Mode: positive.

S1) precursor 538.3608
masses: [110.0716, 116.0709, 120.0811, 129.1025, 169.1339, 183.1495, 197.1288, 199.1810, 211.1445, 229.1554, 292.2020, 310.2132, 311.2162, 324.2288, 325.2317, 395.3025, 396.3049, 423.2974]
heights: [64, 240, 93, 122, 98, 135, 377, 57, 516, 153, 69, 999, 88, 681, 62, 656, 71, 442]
annotation: ["C5H8N3+", "C5H10NO2+", "C8H10N+", "C6H13N2O+", "C9H17N2O+", "C10H19N2O+", "C10H17N2O2+", "C11H23N2O+", "C11H19N2O2+", "C11H21N2O3+", "C16H26N3O2+", "C16H28N3O3+", null, "C17H30N3O3+", null, "C21H39N4O3+", null, "C22H39N4O4+"]
Call: Likely formula C27H47N5O6 ([M+H]+, ion C27H48N5O6+). It comes off at 3.4 min.

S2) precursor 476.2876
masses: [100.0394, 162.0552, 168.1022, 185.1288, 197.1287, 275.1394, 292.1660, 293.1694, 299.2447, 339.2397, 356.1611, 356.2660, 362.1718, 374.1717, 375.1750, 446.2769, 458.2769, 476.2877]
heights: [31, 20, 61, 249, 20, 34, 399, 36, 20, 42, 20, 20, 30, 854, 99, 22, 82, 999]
annotation: [null, null, "C9H14NO2+", "C9H17N2O2+", null, "C15H19N2O3+", "C15H22N3O3+", null, null, "C17H31N4O3+", null, null, null, "C19H24N3O5+", null, null, "C24H36N5O4+", "precursor"]
Call: Likely formula C24H37N5O5 ([M+H]+, ion C24H38N5O5+). It comes off at 3.4 min.
Possible structures for C24H37N5O5 [M+H]+ (probability): NCCCCCNC(=O)CCC(=O)NCCCCCNC(=O)C1COC(c2ccccc2O)=N1 (in silico) (0.13) | none of these (0.87)

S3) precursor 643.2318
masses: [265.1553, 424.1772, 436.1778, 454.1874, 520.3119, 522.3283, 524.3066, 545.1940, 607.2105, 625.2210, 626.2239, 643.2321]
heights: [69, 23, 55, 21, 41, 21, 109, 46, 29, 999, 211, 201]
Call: No annotation. It comes off at 3.4 min.

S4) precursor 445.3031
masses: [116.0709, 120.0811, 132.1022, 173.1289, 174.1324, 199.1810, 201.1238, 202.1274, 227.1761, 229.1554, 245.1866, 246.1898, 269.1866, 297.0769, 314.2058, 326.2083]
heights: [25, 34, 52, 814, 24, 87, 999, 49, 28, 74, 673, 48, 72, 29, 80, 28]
annotation: [null, null, "C6H14NO2+", "C8H17N2O2+", null, "C11H23N2O+", "C9H17N2O3+", null, null, "C11H21N2O3+", "C12H25N2O3+", null, "C14H25N2O3+", null, "C15H28N3O4+", null]
Call: Likely formula C21H40N4O6 ([M+H]+, ion C21H41N4O6+). It comes off at 3.4 min.

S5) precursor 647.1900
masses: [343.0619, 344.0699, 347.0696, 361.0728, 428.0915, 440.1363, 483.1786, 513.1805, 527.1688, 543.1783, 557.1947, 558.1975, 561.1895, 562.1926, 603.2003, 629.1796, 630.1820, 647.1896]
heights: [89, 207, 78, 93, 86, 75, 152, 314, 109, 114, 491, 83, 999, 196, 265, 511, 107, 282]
annotation: [null, null, null, null, null, null, null, null, null, "C24H29F2N2O10+", null, null, "C24H31F2N2O11+", null, "C26H33F2N2O12+", "C27H31F2N2O13+", null, "precursor"]
Call: Ion C27H33F2N2O14+; neutral C27H32F2N2O14, RDBE 12; structure open. It comes off at 3.5 min.

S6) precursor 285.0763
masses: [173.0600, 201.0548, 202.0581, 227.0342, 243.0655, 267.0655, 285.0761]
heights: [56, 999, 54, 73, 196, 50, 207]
annotation: ["C11H9O2+", "C12H9O3+", null, "C13H7O4+", "C14H11O4+", "C16H11O4+", "precursor"]
Call: Likely formula C16H12O5 ([M+H]+, ion C16H13O5+). It comes off at 3.5 min.
Possible structures for C16H12O5 [M+H]+ (probability): 5-[(4-hydroxy-6-oxopyran-2-yl)methyl]-2-methylchromen-4-one, Cc1cc(=O)c2c(Cc3cc(O)cc(=O)o3)cccc2o1 (0.27) | Dehydromutactin, Cc1cc(O)c2c(O)cccc2c1-c1cc(O)cc(=O)o1 (0.12) | none of these (0.61)

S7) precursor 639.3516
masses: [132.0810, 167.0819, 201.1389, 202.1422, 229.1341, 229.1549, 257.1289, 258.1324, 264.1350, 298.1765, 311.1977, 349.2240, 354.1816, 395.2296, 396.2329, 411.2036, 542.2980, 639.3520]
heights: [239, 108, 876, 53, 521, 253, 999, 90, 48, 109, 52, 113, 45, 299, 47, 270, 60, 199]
annotation: ["C9H10N+", "C8H11N2O2+", "C13H17N2+", null, "C14H17N2O+", "C11H21N2O3+", "C15H17N2O2+", null, "C13H18N3O3+", "C14H24N3O4+", null, null, "C20H24N3O3+", "C19H31N4O5+", null, "C22H27N4O4+", "C28H40N5O6+", "precursor"]
Call: Likely formula C33H46N6O7 ([M+H]+, ion C33H47N6O7+). It comes off at 3.6 min.

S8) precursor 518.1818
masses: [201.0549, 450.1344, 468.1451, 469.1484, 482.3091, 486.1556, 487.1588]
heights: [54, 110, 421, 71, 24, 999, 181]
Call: No annotation. It comes off at 3.6 min.

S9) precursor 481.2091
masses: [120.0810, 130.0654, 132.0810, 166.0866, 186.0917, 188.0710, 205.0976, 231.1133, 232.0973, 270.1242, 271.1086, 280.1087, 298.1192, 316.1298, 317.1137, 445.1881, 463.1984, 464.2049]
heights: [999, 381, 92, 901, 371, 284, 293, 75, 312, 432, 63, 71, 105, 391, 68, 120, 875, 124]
annotation: ["C8H10N+", "C9H8N+", "C9H10N+", "C9H12NO2+", "C12H12NO+", "C11H10NO2+", "C11H13N2O2+", "C13H15N2O2+", "C13H14NO3+", "C15H16N3O2+", "C15H15N2O3+", "C16H14N3O2+", "C16H16N3O3+", "C16H18N3O4+", "C16H17N2O5+", "C25H25N4O4+", "C25H27N4O5+", "C25H28N4O5+•"]
Call: Likely formula C25H28N4O6 ([M+H]+, ion C25H29N4O6+). Class: Carboxylic acids and derivatives. It comes off at 3.6 min.
Possible structures for C25H28N4O6 [M+H]+ (probability): NC(CCC(=O)NC(Cc1ccccc1)C(=O)O)C(=O)NC(Cc1c[nH]c2ccccc12)C(=O)O (in silico) (0.11) | none of these (0.89)

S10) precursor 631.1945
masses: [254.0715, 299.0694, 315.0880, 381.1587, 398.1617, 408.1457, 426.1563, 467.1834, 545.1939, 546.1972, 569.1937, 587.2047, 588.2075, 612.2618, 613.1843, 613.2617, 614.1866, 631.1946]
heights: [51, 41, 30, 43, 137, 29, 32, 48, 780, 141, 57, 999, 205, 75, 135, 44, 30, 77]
annotation: [null, null, null, null, null, null, null, null, "C24H31F2N2O10+", null, "C26H31F2N2O10+", "C26H33F2N2O11+", null, null, "C27H31F2N2O12+", null, null, "precursor"]
Call: Formula only (level 4): C27H32F2N2O13, [M+H]+. It comes off at 3.7 min.

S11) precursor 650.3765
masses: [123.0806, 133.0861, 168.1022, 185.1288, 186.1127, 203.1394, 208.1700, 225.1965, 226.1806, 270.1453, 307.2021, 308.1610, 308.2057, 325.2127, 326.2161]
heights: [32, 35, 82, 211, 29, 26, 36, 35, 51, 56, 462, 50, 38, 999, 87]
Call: No confident match or formula. It comes off at 3.7 min.

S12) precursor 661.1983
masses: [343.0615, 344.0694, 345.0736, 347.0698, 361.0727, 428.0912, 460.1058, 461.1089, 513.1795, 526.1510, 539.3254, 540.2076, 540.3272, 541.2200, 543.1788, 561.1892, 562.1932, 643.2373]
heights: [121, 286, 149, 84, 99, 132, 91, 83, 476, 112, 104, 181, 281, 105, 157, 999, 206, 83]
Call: Not annotated. It comes off at 3.8 min.

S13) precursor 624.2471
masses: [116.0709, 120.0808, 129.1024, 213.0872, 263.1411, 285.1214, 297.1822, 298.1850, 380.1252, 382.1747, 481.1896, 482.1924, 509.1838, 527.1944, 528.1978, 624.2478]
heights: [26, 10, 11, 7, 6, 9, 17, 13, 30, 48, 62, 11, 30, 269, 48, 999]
annotation: ["C5H10NO2+", null, "C6H13N2O+", null, null, null, null, null, null, null, null, null, null, null, null, "precursor"]
Call: Likely formula C29H39N5O7S ([M+Na]+, ion C29H39N5NaO7S+). It comes off at 3.8 min.

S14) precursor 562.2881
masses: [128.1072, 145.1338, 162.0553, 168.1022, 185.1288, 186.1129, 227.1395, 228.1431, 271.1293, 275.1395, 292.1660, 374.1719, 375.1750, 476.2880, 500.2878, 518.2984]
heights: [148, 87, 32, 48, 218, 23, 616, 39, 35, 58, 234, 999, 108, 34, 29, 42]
annotation: ["C7H14NO+", "C7H17N2O+", null, "C9H14NO2+", "C9H17N2O2+", null, "C11H19N2O3+", null, null, "C15H19N2O3+", "C15H22N3O3+", "C19H24N3O5+", null, null, null, "C26H40N5O6+"]
Call: Likely formula C27H39N5O8 ([M+H]+, ion C27H40N5O8+). It comes off at 4.1 min.

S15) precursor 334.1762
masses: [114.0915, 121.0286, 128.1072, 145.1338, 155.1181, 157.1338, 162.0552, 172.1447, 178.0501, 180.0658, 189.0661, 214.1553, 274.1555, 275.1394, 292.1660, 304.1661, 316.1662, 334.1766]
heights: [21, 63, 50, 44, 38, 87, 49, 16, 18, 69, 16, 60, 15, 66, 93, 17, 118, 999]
annotation: ["C6H12NO+", "C7H5O2+", "C7H14NO+", "C7H17N2O+", "C8H15N2O+", "C8H17N2O+", "C9H8NO2+", "C8H18N3O+", "C9H8NO3+", "C9H10NO3+", "C10H9N2O2+", "C10H20N3O2+", "C15H20N3O2+", "C15H19N2O3+", "C15H22N3O3+", "C16H22N3O3+", "C17H22N3O3+", "precursor"]
Call: Likely formula C17H23N3O4 ([M+H]+, ion C17H24N3O4+). It comes off at 4.1 min.
Possible structures for C17H23N3O4 [M+H]+ (probability): CC(=O)NCCCCCNC(=O)C1COC(c2ccccc2O)=N1 (in silico) (0.10) | none of these (0.90)

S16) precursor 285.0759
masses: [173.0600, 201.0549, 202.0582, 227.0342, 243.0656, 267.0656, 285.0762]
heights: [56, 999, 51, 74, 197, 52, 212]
annotation: ["C11H9O2+", "C12H9O3+", null, "C13H7O4+", "C14H11O4+", "C16H11O4+", "precursor"]
Call: Likely formula C16H12O5 ([M+H]+, ion C16H13O5+). It comes off at 4.1 min.
Possible structures for C16H12O5 [M+H]+ (probability): 5-[(4-hydroxy-6-oxopyran-2-yl)methyl]-2-methylchromen-4-one, Cc1cc(=O)c2c(Cc3cc(O)cc(=O)o3)cccc2o1 (0.20) | Dehydromutactin, Cc1cc(O)c2c(O)cccc2c1-c1cc(O)cc(=O)o1 (0.12) | none of these (0.68)

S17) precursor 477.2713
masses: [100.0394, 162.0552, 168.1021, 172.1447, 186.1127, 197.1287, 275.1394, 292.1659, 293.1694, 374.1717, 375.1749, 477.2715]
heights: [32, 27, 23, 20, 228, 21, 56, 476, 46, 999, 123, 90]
annotation: [null, null, null, null, "C9H16NO3+", null, "C15H19N2O3+", "C15H22N3O3+", null, "C19H24N3O5+", null, "precursor"]
Call: Likely formula C24H36N4O6 ([M+H]+, ion C24H37N4O6+). It comes off at 4.1 min.

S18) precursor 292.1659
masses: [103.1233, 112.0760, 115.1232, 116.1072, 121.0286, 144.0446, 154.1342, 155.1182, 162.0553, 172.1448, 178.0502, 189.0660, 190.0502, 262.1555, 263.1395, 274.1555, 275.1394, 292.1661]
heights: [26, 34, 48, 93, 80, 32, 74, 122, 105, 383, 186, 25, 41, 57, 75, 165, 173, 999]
annotation: ["C5H15N2+", "C6H10NO+", "C6H15N2+", "C6H14NO+", "C7H5O2+", "C9H6NO+", "C8H16N3+", "C8H15N2O+", "C9H8NO2+", "C8H18N3O+", "C9H8NO3+", "C10H9N2O2+", "C10H8NO3+", "C14H20N3O2+", "C14H19N2O3+", "C15H20N3O2+", "C15H19N2O3+", "precursor"]
Call: Best ion formula, uncertain: C15H22N3O3+. May be an in-source fragment of S17. It comes off at 4.2 min.

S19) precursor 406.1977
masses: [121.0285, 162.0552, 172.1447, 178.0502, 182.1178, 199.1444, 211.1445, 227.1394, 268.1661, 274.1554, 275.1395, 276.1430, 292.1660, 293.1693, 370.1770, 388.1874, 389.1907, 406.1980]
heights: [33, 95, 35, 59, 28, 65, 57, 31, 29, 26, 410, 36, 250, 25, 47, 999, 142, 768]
annotation: [null, "C9H8NO2+", null, "C9H8NO3+", null, "C10H19N2O2+", "C11H19N2O2+", null, null, null, "C15H19N2O3+", null, "C15H22N3O3+", null, "C20H24N3O4+", "C20H26N3O5+", null, "precursor"]
Call: Likely formula C20H27N3O6 ([M+H]+, ion C20H28N3O6+). It comes off at 4.2 min.

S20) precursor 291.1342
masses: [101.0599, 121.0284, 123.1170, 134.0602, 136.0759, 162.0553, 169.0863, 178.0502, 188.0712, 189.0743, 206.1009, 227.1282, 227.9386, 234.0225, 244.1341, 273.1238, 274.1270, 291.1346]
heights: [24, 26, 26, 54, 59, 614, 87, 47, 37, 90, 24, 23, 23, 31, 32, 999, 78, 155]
annotation: [null, null, null, "C8H8NO+", "C8H10NO+", "C9H8NO2+", "C9H13O3+", "C9H8NO3+", null, null, null, null, null, null, null, "C15H17N2O3+", null, "precursor"]
Call: Likely formula C15H18N2O4 ([M+H]+, ion C15H19N2O4+). It comes off at 4.3 min.

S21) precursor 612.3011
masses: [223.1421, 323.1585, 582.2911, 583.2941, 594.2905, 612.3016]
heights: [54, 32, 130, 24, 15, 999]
annotation: ["C10H20N2NaO2+", null, "C28H41N5NaO7+", null, "C29H41N5NaO7+", "precursor"]
Call: Likely formula C29H43N5O8 ([M+Na]+, ion C29H43N5NaO8+). It comes off at 4.4 min.

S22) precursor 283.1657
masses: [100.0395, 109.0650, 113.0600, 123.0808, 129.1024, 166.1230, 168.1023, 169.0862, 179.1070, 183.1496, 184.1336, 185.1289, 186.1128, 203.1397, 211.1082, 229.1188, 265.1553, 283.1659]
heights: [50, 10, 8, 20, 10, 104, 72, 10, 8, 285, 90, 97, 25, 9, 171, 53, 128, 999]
annotation: ["C4H6NO2+", null, null, "C8H11O+", null, "C10H16NO+", "C9H14NO2+", null, null, "C10H19N2O+", "C10H18NO2+", "C9H17N2O2+", "C9H16NO3+", null, "C10H15N2O3+", "C10H17N2O4+", "C14H21N2O3+", "precursor"]
Call: Best ion formula, uncertain: C14H23N2O4+. It comes off at 4.4 min.

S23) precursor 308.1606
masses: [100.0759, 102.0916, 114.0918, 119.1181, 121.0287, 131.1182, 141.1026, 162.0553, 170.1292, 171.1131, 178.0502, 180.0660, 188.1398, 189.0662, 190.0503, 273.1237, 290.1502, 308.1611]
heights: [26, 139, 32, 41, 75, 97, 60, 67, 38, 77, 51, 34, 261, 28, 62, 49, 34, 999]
annotation: ["C5H10NO+", "C5H12NO+", "C6H12NO+", "C5H15N2O+", "C7H5O2+", "C6H15N2O+", "C7H13N2O+", "C9H8NO2+", "C8H16N3O+", "C8H15N2O2+", "C9H8NO3+", "C9H10NO3+", "C8H18N3O2+", "C10H9N2O2+", "C10H8NO3+", "C15H17N2O3+", "C15H20N3O3+", "precursor"]
Call: Best ion formula, uncertain: C15H22N3O4+. It comes off at 4.4 min.

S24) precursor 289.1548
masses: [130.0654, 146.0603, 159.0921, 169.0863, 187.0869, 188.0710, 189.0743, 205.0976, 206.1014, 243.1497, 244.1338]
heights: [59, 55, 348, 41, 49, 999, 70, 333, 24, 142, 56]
annotation: ["C9H8N+", "C9H8NO+", "C10H11N2+", null, "C11H11N2O+", "C11H10NO2+", null, "C11H13N2O2+", null, "C15H19N2O+", null]
Call: Level 3: C16H20N2O3 | [M+H]+ | Trp-C5:0 or isomer | CCCCC(=O)NC(Cc1c[nH]c2ccccc12)C(=O)O. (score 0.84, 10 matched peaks). It comes off at 4.5 min.

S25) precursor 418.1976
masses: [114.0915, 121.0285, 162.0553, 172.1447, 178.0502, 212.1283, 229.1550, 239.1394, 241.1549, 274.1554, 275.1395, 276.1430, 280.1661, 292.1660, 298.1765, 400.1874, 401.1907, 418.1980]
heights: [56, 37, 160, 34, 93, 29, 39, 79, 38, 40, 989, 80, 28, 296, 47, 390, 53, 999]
annotation: ["C6H12NO+", null, "C9H8NO2+", null, "C9H8NO3+", null, null, "C12H19N2O3+", null, "C15H20N3O2+", "C15H19N2O3+", null, null, "C15H22N3O3+", "C14H24N3O4+", "C21H26N3O5+", null, "precursor"]
Call: Likely formula C21H27N3O6 ([M+H]+, ion C21H28N3O6+). It comes off at 4.5 min.

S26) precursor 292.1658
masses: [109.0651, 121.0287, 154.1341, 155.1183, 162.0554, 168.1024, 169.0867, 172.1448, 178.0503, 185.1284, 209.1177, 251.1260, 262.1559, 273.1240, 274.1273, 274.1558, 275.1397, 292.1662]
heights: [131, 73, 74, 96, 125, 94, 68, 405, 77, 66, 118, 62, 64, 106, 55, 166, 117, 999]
annotation: ["C7H9O+", "C7H5O2+", "C8H16N3+", "C8H15N2O+", "C9H8NO2+", "C9H14NO2+", "C9H13O3+", "C8H18N3O+", "C9H8NO3+", "C9H17N2O2+", "C12H17O3+", "C12H17N3O3+•", "C14H20N3O2+", null, null, "C15H20N3O2+", "C15H19N2O3+", "precursor"]
Call: Best ion formula, uncertain: C15H22N3O3+. It comes off at 4.5 min.

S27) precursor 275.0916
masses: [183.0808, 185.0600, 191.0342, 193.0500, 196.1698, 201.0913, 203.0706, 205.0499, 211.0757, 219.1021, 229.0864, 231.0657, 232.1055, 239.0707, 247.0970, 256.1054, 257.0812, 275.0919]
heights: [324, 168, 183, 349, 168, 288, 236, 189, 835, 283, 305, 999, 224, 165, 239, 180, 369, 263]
annotation: ["C13H11O+", "C12H9O2+", "C10H7O4+", "C10H9O4+", null, "C13H13O2+", "C12H11O3+", "C11H9O4+", "C14H11O2+", "C13H15O3+", "C14H13O3+", "C13H11O4+", null, "C15H11O3+", "C14H15O4+", null, "C15H13O4+", "precursor"]
Call: Ion formula C15H15O5+; adduct and structure open. It comes off at 4.6 min.

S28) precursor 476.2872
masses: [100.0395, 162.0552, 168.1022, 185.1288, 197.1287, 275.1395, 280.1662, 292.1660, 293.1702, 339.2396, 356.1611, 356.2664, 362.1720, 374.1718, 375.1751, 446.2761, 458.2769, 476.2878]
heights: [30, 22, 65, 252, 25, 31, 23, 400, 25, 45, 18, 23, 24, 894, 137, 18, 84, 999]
annotation: [null, null, "C9H14NO2+", "C9H17N2O2+", null, null, null, "C15H22N3O3+", null, "C17H31N4O3+", null, null, null, "C19H24N3O5+", null, null, "C24H36N5O4+", "precursor"]
Call: Likely formula C24H37N5O5 ([M+H]+, ion C24H38N5O5+). It comes off at 4.6 min.
Possible structures for C24H37N5O5 [M+H]+ (probability): NCCCCCNC(=O)CCC(=O)NCCCCCNC(=O)C1COC(c2ccccc2O)=N1 (in silico) (0.13) | none of these (0.87)

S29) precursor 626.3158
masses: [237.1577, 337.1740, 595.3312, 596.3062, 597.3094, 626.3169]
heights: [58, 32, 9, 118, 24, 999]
annotation: ["C11H22N2NaO2+", null, null, "C29H43N5NaO7+", null, "precursor"]
Call: Likely formula C30H45N5O8 ([M+Na]+, ion C30H45N5NaO8+). It comes off at 4.6 min.

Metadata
Source: Streptomyces sp.
Mass spectrometer: Q Exactive
Run details: medium: ISP-2 agar; method: C18 reversed phase, positive mode DDA, Q Exactive; extract: methanol; time: 14 days; material: culture extract
Title: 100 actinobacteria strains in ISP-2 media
